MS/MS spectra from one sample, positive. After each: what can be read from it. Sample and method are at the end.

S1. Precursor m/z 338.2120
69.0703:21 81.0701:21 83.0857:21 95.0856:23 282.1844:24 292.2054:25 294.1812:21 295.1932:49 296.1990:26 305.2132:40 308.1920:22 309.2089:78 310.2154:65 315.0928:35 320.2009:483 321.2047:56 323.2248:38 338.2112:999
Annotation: Ion C22H28NO2+, likely [M+H]+ of C22H27NO2; structure open. Observed at 3.0 min.

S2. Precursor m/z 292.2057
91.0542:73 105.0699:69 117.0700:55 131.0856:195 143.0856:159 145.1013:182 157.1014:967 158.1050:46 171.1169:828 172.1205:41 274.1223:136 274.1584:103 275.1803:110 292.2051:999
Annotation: Fragments: 275.1803 C21H23+, 171.1169 C13H15+, 157.1014 C12H13+, 145.1013 C11H13+, 143.0856 C11H11+, 131.0856 C10H11+. Composition C21H26N+; not identified further. Observed at 3.1 min.

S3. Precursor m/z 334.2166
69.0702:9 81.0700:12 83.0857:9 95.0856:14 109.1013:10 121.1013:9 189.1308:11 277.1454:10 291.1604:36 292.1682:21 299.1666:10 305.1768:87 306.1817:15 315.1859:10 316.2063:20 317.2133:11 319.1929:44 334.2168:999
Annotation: Fragments: 316.2063 C23H26N+, 292.1682 C20H22NO+, 109.1013 C8H13+, 95.0856 C7H11+, 83.0857 C6H11+, 81.0700 C6H9+. Tentative composition C23H28NO+. Observed at 3.1 min.

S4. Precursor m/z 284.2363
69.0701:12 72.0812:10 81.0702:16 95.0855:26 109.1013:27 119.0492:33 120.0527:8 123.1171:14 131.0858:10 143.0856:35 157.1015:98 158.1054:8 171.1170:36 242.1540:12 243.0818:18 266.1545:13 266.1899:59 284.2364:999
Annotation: Main product ions: 171.1170 C13H15+, 157.1015 C12H13+, 143.0856 C11H11+, 109.1013 C8H13+, 95.0855 C7H11+, 81.0702 C6H9+. Composition C20H30N+; not identified further. Observed at 3.1 min.

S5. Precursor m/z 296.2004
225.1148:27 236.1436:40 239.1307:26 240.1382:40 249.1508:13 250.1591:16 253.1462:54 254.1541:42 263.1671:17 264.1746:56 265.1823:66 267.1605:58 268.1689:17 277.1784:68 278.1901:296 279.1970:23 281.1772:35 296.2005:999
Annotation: Fragment formulas: 278.1901 C20H24N+, 264.1746 C19H22N+, 254.1541 C17H20NO+. Composition C20H26NO+; not identified further. Observed at 3.1 min.

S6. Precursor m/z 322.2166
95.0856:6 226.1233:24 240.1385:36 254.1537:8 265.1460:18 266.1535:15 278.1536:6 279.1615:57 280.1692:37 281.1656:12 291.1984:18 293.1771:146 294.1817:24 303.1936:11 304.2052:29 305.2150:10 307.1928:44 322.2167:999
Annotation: Main product ions: 304.2052 C22H26N+, 280.1692 C19H22NO+, 240.1385 C16H18NO+. Ion C22H28NO+, likely [M+H]+ of C22H27NO; structure open. Observed at 3.1 min.

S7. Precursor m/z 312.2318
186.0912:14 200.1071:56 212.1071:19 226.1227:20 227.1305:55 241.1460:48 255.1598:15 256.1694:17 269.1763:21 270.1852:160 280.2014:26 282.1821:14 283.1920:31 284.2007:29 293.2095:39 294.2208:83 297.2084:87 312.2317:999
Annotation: Fragments: 294.2208 C21H28N+, 284.2007 C19H26NO+, 270.1852 C18H24NO+, 226.1227 C15H16NO+, 212.1071 C14H14NO+, 200.1071 C13H14NO+. Ion C21H30NO+, likely [M+H]+ of C21H29NO; structure open. Observed at 3.2 min.

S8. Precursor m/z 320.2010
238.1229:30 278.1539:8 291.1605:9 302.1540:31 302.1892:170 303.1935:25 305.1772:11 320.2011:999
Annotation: Fragment formulas: 302.1892 C22H24N+, 278.1539 C19H20NO+, 238.1229 C16H16NO+. Tentative composition C22H26NO+. Observed at 3.2 min.

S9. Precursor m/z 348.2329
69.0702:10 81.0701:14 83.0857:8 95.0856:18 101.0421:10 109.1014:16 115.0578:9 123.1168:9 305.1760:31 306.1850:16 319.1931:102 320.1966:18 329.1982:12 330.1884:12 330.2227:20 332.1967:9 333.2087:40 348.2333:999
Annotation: Tentative composition C24H30NO+. Observed at 3.2 min.

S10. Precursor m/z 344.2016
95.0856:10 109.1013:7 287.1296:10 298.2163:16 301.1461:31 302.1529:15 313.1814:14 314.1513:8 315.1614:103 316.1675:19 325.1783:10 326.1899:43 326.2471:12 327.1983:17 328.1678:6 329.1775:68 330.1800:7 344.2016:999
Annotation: Assigned ions: 326.1899 C24H24N+, 302.1529 C21H20NO+, 95.0856 C7H11+. C24H26NO+ fits the precursor and fragments; [M+H]+ of C24H25NO. Structure not assigned. Observed at 3.2 min.

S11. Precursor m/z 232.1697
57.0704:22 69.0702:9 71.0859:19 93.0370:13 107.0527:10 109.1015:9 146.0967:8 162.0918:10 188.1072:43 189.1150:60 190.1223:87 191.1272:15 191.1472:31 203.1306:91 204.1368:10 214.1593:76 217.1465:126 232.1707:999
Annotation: Main product ions: 214.1593 C15H20N+, 190.1223 C12H16NO+, 188.1072 C12H14NO+, 162.0918 C10H12NO+, 71.0859 C5H11+, 57.0704 C4H9+. Composition C15H22NO+; not identified further. Observed at 3.2 min.

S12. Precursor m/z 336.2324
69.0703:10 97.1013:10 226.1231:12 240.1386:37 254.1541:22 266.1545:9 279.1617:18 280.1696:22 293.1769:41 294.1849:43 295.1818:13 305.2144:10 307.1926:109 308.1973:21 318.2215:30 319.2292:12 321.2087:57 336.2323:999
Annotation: Main product ions: 294.1849 C20H24NO+, 240.1386 C16H18NO+. Composition C23H30NO+; not identified further. Observed at 3.3 min.

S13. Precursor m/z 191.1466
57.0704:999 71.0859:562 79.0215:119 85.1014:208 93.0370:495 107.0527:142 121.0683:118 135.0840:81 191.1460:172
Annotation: Fragments: 93.0370 C3H9OS+, 85.1014 C6H13+, 71.0859 C5H11+, 57.0704 C4H9+. Ion C10H23OS+, likely [M+H]+ of C10H22OS; structure open. Observed at 3.3 min.

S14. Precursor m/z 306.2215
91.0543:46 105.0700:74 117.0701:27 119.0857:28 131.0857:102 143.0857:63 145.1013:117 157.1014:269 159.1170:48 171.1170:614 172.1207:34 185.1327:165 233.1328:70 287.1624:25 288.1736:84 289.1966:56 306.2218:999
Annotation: Fragment formulas: 171.1170 C13H15+, 157.1014 C12H13+. Composition C22H28N+; not identified further. Observed at 3.3 min.

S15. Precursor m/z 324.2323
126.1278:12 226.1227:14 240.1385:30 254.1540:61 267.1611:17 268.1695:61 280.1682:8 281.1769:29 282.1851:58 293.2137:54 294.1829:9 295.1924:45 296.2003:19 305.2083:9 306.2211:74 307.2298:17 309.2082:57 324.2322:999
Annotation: Main product ions: 306.2211 C22H28N+, 254.1540 C17H20NO+. Composition C22H30NO+; not identified further. Observed at 3.3 min.

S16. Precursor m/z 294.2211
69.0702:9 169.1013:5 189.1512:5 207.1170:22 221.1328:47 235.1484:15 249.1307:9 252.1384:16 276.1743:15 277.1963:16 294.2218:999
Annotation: Main product ions: 221.1328 C17H17+, 207.1170 C16H15+. Ion C21H28N+, likely [M+H]+ of C21H27N; structure open. Observed at 3.3 min.

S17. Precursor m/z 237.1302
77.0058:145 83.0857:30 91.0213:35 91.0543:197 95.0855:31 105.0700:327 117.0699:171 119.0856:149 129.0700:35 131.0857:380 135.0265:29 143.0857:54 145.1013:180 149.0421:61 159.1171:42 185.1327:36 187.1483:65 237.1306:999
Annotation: Main product ions: 145.1013 C11H13+, 131.0857 C10H11+, 119.0856 C9H11+, 117.0699 C9H9+, 105.0700 C8H9+, 91.0543 C7H7+. Ion C14H21OS+, likely [M+H]+ of C14H20OS; structure open. Observed at 3.3 min.

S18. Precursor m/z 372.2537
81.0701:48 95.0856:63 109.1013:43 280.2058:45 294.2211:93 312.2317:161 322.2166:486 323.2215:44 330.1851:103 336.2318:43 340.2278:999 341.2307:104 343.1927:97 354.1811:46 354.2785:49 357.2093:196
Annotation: Composition C23H34NO3+; not identified further. Observed at 3.3 min.

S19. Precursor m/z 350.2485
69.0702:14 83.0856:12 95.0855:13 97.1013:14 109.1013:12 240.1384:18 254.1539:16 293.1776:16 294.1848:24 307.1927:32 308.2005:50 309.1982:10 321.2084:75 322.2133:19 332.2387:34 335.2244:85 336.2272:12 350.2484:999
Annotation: Fragments: 332.2387 C24H30N+, 308.2005 C21H26NO+, 294.1848 C20H24NO+, 240.1384 C16H18NO+. Ion C24H32NO+, likely [M+H]+ of C24H31NO; structure open. Observed at 3.4 min.

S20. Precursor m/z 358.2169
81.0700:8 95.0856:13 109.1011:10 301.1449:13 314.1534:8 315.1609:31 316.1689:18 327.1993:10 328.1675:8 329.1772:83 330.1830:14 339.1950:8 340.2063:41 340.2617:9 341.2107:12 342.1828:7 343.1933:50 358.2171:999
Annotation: Peaks explained: 340.2063 C25H26N+, 316.1689 C22H22NO+. Tentative composition C25H28NO+. Observed at 3.4 min.

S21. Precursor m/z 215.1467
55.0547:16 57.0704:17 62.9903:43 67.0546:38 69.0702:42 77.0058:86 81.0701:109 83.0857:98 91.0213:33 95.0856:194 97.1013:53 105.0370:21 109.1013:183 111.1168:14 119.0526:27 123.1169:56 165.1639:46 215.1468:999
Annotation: Assigned ions: 109.1013 C8H13+, 95.0856 C7H11+, 81.0701 C6H9+. Ion C12H23OS+, likely [M+H]+ of C12H22OS; structure open. Observed at 3.4 min.

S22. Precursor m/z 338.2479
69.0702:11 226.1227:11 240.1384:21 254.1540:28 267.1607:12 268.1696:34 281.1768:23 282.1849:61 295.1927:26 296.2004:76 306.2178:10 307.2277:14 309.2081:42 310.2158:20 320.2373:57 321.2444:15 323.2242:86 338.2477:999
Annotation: Fragments: 320.2373 C23H30N+, 296.2004 C20H26NO+, 282.1849 C19H24NO+. Composition C23H32NO+; not identified further. Observed at 3.4 min.

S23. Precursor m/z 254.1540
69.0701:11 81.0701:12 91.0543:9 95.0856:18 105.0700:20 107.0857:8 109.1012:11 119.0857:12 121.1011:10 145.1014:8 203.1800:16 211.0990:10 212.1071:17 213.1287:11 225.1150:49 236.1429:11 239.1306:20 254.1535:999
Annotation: Fragment formulas: 212.1071 C14H14NO+, 105.0700 C8H9+, 95.0856 C7H11+. Composition C17H20NO+; not identified further. Observed at 3.5 min.

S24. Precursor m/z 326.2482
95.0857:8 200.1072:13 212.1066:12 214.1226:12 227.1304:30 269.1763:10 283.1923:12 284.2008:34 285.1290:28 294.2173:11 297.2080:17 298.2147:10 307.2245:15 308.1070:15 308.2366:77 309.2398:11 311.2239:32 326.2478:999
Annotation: Assigned ions: 308.2366 C22H30N+, 284.2008 C19H26NO+, 212.1066 C14H14NO+, 200.1072 C13H14NO+. Ion C22H32NO+, likely [M+H]+ of C22H31NO; structure open. Observed at 3.5 min.

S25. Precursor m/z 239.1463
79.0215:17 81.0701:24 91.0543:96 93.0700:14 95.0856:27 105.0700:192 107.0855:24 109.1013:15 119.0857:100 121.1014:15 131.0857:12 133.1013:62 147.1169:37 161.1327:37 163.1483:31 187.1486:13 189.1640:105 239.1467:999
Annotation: Main product ions: 189.1640 C14H21+, 105.0700 C8H9+. Composition C14H23OS+; not identified further. Observed at 3.5 min.

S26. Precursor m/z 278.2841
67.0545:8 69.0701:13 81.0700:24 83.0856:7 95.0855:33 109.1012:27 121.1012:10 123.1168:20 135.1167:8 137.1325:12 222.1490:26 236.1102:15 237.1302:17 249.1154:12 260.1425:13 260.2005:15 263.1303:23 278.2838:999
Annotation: Assigned ions: 123.1168 C9H15+, 109.1012 C8H13+, 95.0855 C7H11+, 81.0700 C6H9+. Composition C19H36N+; not identified further. Observed at 3.6 min.

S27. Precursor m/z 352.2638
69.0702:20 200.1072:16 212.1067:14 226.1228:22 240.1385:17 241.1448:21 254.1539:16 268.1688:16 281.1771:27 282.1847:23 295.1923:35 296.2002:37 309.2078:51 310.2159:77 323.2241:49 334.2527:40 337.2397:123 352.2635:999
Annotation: Fragment formulas: 334.2527 C24H32N+, 310.2159 C21H28NO+, 296.2002 C20H26NO+, 282.1847 C19H24NO+. Tentative composition C24H34NO+. Observed at 3.6 min.

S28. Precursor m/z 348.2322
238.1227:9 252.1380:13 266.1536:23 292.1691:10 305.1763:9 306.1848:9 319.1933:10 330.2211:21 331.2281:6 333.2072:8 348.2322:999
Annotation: Fragments: 330.2211 C24H28N+, 306.1848 C21H24NO+, 292.1691 C20H22NO+, 266.1536 C18H20NO+, 252.1380 C17H18NO+, 238.1227 C16H16NO+. Ion C24H30NO+, likely [M+H]+ of C24H29NO; structure open. Observed at 3.6 min.

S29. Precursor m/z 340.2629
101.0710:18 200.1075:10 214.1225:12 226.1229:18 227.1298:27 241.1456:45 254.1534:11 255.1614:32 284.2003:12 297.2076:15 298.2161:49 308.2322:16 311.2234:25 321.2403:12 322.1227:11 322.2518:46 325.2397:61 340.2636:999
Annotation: Assigned ions: 322.2518 C23H32N+, 298.2161 C20H28NO+. Tentative composition C23H34NO+. Observed at 3.6 min.
Candidates for C23H33NO [M+H]+, with the chance of each: 13% 2-[3-methyl-5-pentyl-2,6-di(propan-2-yl)-4-pyridinyl]phenol, CCCCCc1c(C(C)C)nc(C(C)C)c(C)c1-c1ccccc1O | 3% 2-(2,6-diethylphenyl)-5-heptan-4-yl-4-methoxypyridine, CCCC(CCC)c1cnc(-c2c(CC)cccc2CC)cc1OC | 84% something else

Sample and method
Source given for the study: environmental samples
MS platform: Q Exactive
Preparation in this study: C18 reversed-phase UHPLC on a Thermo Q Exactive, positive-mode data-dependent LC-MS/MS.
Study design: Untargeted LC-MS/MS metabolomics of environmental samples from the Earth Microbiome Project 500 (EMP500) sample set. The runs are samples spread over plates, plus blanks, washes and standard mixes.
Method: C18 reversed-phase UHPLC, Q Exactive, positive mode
Data set: EMP 500 Metabolomics
